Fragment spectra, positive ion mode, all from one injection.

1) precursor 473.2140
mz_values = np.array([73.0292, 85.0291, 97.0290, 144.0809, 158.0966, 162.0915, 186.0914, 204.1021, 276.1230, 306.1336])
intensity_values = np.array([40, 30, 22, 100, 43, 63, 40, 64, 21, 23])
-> C21H33N2O10+; most likely C21H29NO10 as [M+NH4]+. No structure assigned. Energy setting: 27.5.
Peaks:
- 306.1336 C16H20NO5+
- 276.1230 C15H18NO4+
- 204.1021 C12H14NO2+
- 186.0914 C12H12NO+
- 162.0915 C10H12NO+
- 158.0966 C11H12N+
- 144.0809 C10H10N+
- 97.0290 C5H5O2+
- 85.0291 C4H5O2+
- 73.0292 C3H5O2+

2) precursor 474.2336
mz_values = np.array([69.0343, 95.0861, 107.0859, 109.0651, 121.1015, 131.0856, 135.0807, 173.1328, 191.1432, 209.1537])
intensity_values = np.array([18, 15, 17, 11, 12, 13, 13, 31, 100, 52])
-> C22H36NO10+; most likely C22H32O10 as [M+NH4]+. No structure assigned. Energy setting: 27.5.
Peaks:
- 209.1537 C13H21O2+
- 191.1432 C13H19O+
- 173.1328 C13H17+
- 135.0807 C9H11O+
- 131.0856 C10H11+
- 121.1015 C9H13+
- 109.0651 C7H9O+
- 107.0859 C8H11+
- 95.0861 C7H11+
- 69.0343 C4H5O+

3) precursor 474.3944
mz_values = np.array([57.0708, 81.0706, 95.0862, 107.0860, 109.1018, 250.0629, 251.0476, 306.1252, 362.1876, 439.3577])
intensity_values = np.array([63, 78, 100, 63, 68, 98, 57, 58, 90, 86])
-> C30H52NO3+; most likely C30H48O3 as [M+NH4]+. No structure assigned. Energy setting: 27.5.
Chance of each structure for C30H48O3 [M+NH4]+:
- Bryonolic acid, CC1(C(=O)O)CCC2(C)CCC3(C)C4=C(CCC3(C)C2C1)C1(C)CCC(O)C(C)(C)C1CC4 0.14
- other 0.86
Peaks:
- 439.3577 C30H47O2+ loss of H2O + NH3
- 109.1018 C8H13+
- 107.0860 C8H11+
- 95.0862 C7H11+
- 81.0706 C6H9+
- 57.0708 C4H9+

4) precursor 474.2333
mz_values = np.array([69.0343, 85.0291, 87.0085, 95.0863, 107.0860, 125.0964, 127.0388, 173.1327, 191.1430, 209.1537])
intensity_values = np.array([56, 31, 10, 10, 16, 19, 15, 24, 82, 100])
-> C22H36NO10+; most likely C22H32O10 as [M+NH4]+. No structure assigned. Energy setting: 27.5.
Peaks:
- 209.1537 C13H21O2+
- 191.1430 C13H19O+
- 173.1327 C13H17+
- 127.0388 C6H7O3+
- 125.0964 C8H13O+
- 107.0860 C8H11+
- 95.0863 C7H11+
- 87.0085 C3H3O3+
- 85.0291 C4H5O2+
- 69.0343 C4H5O+

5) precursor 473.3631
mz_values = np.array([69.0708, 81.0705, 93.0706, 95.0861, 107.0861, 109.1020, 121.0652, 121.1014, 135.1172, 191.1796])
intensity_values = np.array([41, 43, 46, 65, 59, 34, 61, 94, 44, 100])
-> C30H49O4+; most likely C30H48O4 as [M+H]+. No structure assigned. Energy setting: 27.5.
Chance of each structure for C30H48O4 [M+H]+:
- Salaspermic acid, CC1C2(O)CCC3C4(C)CCC5(C)C6CC(C)(C(=O)O)CCC6(C)CCC5(C)C4CCC13CO2 0.07
- Triptotriterpenic acid A, CC1(C(=O)O)CC(O)C2(C)CCC3(C)C(=CCC4C5(C)CCC(O)C(C)(C)C5CCC43C)C2C1 0.06
- Echinocystic acid, CC1(C)CCC2(C(=O)O)C(O)CC3(C)C(=CCC4C5(C)CCC(O)C(C)(C)C5CCC43C)C2C1 0.03
- other 0.84
Peaks:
- 191.1796 C14H23+
- 135.1172 C10H15+
- 121.1014 C9H13+
- 121.0652 C8H9O+
- 109.1020 C8H13+
- 107.0861 C8H11+
- 95.0861 C7H11+
- 93.0706 C7H9+
- 81.0705 C6H9+
- 69.0708 C5H9+

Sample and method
Source given for the study: Platycodon grandiflorus
MS platform: Q Exactive
Project: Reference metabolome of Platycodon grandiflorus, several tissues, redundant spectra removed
